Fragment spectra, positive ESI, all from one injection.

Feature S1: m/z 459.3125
• 95.084, Intensität 9 "C7H11+"
• 101.069, Intensität 9 "C4H9N2O+"
• 101.107, Intensität 11 "C5H13N2+"
• 102.053, Intensität 13 "C4H8NO2+"
• 109.099, Intensität 13 "C8H13+"
• 114.090, Intensität 18 "C6H12NO+"
• 116.070, Intensität 17 "C5H10NO2+"
• 128.106, Intensität 9 "C7H14NO+"
• 129.102, Intensität 100
• 142.086, Intensität 27 "C7H12NO2+"
• 147.112, Intensität 11 "C6H15N2O2+"
• 187.144, Intensität 88 "C9H19N2O2+"
• 188.148, Intensität 10
• 199.180, Intensität 11 "C11H23N2O+"
• 215.139, Intensität 49 "C10H19N2O3+"
• 227.176, Intensität 10
• 245.185, Intensität 37 "C12H25N2O3+"
• 257.197, Intensität 11 "C12H25N4O2+"
• 378.284, Intensität 9 "C19H40NO6+ (loss of C3H3N3)"
• 385.292, Intensität 9
• 456.247, Intensität 49
• 457.250, Intensität 14
ID: C22H43N4O6+; most likely C22H42N4O6 as [M+H]+. No structure assigned. Estimated probability 0.90. RT = 370 s

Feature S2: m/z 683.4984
• 116.069, Intensität 5 "C5H10NO2+"
• 129.102, Intensität 4
• 142.085, Intensität 5 "C7H12NO2+"
• 159.092, Intensität 6 "C10H11N2+"
• 185.164, Intensität 10 "C10H21N2O+"
• 196.133, Intensität 13 "C11H18NO2+"
• 213.160, Intensität 24
• 227.174, Intensität 3
• 326.244, Intensität 100
• 327.247, Intensität 15
• 439.327, Intensität 35 "C23H43N4O4+"
• 440.330, Intensität 9
• 552.410, Intensität 4
ID: C35H67N6O7+; most likely C35H66N6O7 as [M+H]+. No structure assigned. Likely class: Carboxylic acids and derivatives. Estimated probability 0.98. RT = 426 s.
Candidates for C35H66N6O7 [M+H]+, with the chance of each: CNC(C(=O)NC(C(=O)N(C)C(C(=O)N(C)C(C(=O)N(C)C(C(=O)N(C)C(C(=O)O)C(C)C)C(C)C)C(C)C)C(C)C)C(C)C)C(C)C (in silico): 0.19; not listed: 0.81

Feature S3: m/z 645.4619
• 114.090, Intensität 5 "C6H12NO+"
• 129.102, Intensität 4
• 142.085, Intensität 7 "C7H12NO2+"
• 157.133, Intensität 8 "C8H17N2O+"
• 159.092, Intensität 3
• 171.148, Intensität 3
• 185.128, Intensität 16 "C9H17N2O2+"
• 187.107, Intensität 5 "C8H15N2O3+"
• 196.134, Intensität 15 "C11H18NO2+"
• 199.143, Intensität 5 "C10H19N2O2+"
• 227.176, Intensität 3
• 298.212, Intensität 100
• 299.215, Intensität 15
• 300.192, Intensität 3
• 312.230, Intensität 4
• 328.187, Intensität 9
• 329.183, Intensität 6
• 411.297, Intensität 48
• 412.298, Intensität 13
• 427.256, Intensität 3
• 524.380, Intensität 12
ID: C35H61N6O5+; most likely C35H60N6O5 as [M+H]+. No structure assigned. Likely class: Carboxylic acids and derivatives. Estimated probability 0.97. RT = 454 s

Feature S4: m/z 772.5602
• 142.086, Intensität 4 "C7H12NO2+"
• 185.165, Intensität 6 "C10H21N2O+"
• 196.133, Intensität 11 "C11H18NO2+"
• 213.160, Intensität 16 "C11H21N2O2+"
• 326.244, Intensität 100
• 327.247, Intensität 18
• 439.328, Intensität 67
• 440.331, Intensität 15
• 552.411, Intensität 4
• 651.480, Intensität 4
ID: C42H74N7O6+; most likely C42H73N7O6 as [M+H]+. No structure assigned. Likely class: Carboxylic acids and derivatives. Estimated probability 0.95. RT = 483 s.
Candidates for C42H73N7O6 [M+H]+, with the chance of each: Rhabdopeptide O, CNC(C(=O)NC(C(=O)N(C)C(C(=O)N(C)C(C(=O)NC(C(=O)N(C)C(C(=O)NCCc1ccccc1)C(C)C)C(C)C)C(C)C)C(C)C)C(C)C)C(C)C: 0.12; CNC(C(=O)NC(C(=O)N(C)C(C(=O)N(C)C(C(=O)N(C)C(C(=O)NC(C(=O)NCCc1ccccc1)C(C)C)C(C)C)C(C)C)C(C)C)C(C)C)C(C)C (in silico): 0.06; not listed: 0.82

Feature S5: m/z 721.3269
• 130.085, Intensität 16 "C6H12NO2+"
• 159.092, Intensität 100 "C10H11N2+"
• 160.095, Intensität 11
• 187.086, Intensität 7 "C11H11N2O+"
• 299.139, Intensität 4
• 345.172, Intensität 4
• 373.166, Intensität 5
• 388.165, Intensität 21
• 389.169, Intensität 4
• 406.176, Intensität 7
ID: C40H45N6O7+; most likely C40H44N6O7 as [M+H]+. No structure assigned. Likely class: Carboxylic acids and derivatives. Estimated probability 0.99. RT = 502 s

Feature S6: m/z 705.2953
• 116.069, Intensität 38 "C5H10NO2+"
• 157.075, Intensität 14 "C10H9N2+"
• 159.092, Intensität 32 "C10H11N2+"
• 174.092, Intensität 22 "C11H12NO+"
• 175.087, Intensität 87 "C10H11N2O+"
• 201.124, Intensität 14
• 202.086, Intensität 28 "C12H12NO2+"
• 257.128, Intensität 20
• 267.170, Intensität 26
• 285.124, Intensität 48
• 302.150, Intensität 43
• 317.150, Intensität 20
• 343.156, Intensität 38
• 361.166, Intensität 14
• 371.150, Intensität 39
• 376.167, Intensität 37
• 384.249, Intensität 22
• 404.159, Intensität 100
• 405.163, Intensität 26
• 486.214, Intensität 20
• 590.240, Intensität 16 "C34H32N5O5+ (loss of C5H9NO2)"
• 705.301, Intensität 26 "precursor"
ID: C39H41N6O7+; most likely C39H40N6O7 as [M+H]+. No structure assigned. Estimated probability 0.91. RT = 548 s.
Candidates for C39H40N6O7 [M+H]+, with the chance of each: CC1OC(=O)C2CCCN2C(=O)C(Cc2c[nH]c3ccccc23)NC(=O)C(Cc2c[nH]c3cccc(O)c23)NC(=O)C1NC(=O)Cc1ccccc1 (in silico): 0.19; not listed: 0.81

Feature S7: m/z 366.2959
• 95.084, Intensität 28 "C7H11+"
• 96.088, Intensität 7
• 105.068, Intensität 6 "C8H9+"
• 107.086, Intensität 8 "C8H11+"
• 109.100, Intensität 14 "C8H13+"
• 119.084, Intensität 4 "C9H11+"
• 121.101, Intensität 5 "C9H13+"
• 123.115, Intensität 8 "C9H15+"
• 132.101, Intensität 100 "C6H14NO2+"
• 133.103, Intensität 10
• 138.135, Intensität 3
• 147.115, Intensität 5 "C11H15+"
• 149.133, Intensität 5 "C11H17+"
• 171.113, Intensität 4
• 213.161, Intensität 6
• 217.193, Intensität 11 "C16H25+ (loss of C6H15NO3)"
• 235.208, Intensität 5
• 301.161, Intensität 3
• 320.299, Intensität 4
• 324.329, Intensität 4
• 355.126, Intensität 4
• 366.294, Intensität 6
ID: C22H40NO3+; most likely C22H39NO3 as [M+H]+. No structure assigned. Likely class: Carboxylic acids and derivatives. Estimated probability 0.88. RT = 678 s

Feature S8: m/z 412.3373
• 95.084, Intensität 21 "C7H11+"
• 97.065, Intensität 3
• 97.099, Intensität 4 "C7H13+"
• 107.085, Intensität 5 "C8H11+"
• 109.100, Intensität 6 "C8H13+"
• 130.084, Intensität 10 "C6H12NO2+"
• 132.101, Intensität 100 "C6H14NO2+"
• 133.103, Intensität 9
• 348.326, Intensität 6 "C23H42NO+ (loss of CH2O2 + H2O)"
• 394.331, Intensität 6 "C24H44NO3+ (loss of H2O)"
ID: Composition C24H46NO4+; not identified further. Likely class: Carboxylic acids and derivatives. Estimated probability 1.00. RT = 736 s

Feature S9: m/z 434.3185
• 108.077, Intensität 1 "C5H11NNa+"
• 129.101, Intensität 1
• 143.114, Intensität 1
• 154.085, Intensität 1 "C8H12NO2+"
• 196.093, Intensität 1 "C8H15NNaO3+"
• 213.158, Intensität 1
• 279.966, Intensität 1
• 289.155, Intensität 1
• 321.240, Intensität 10
• 321.278, Intensität 1
• 322.243, Intensität 1
• 388.319, Intensität 1 "C23H43NNaO2+ (loss of CH2O2)"
• 434.324, Intensität 100 "precursor"
ID: C24H45NNaO4+; most likely C24H45NO4 as [M+Na]+. No structure assigned. Likely class: Carboxylic acids and derivatives. Estimated probability 0.94. RT = 740 s

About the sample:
Sample origin: Photorhabdus or Xenorhabdus
MS platform: impact
Preparation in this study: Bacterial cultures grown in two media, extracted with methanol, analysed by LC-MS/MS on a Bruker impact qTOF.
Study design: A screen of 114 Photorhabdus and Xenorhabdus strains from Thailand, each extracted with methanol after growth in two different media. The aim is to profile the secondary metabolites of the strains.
Material: bacterial culture extract
Extract: methanol
Method: Bruker impact qTOF LC-MS/MS
Dataset: PhotoXeno Thai screen
Accession: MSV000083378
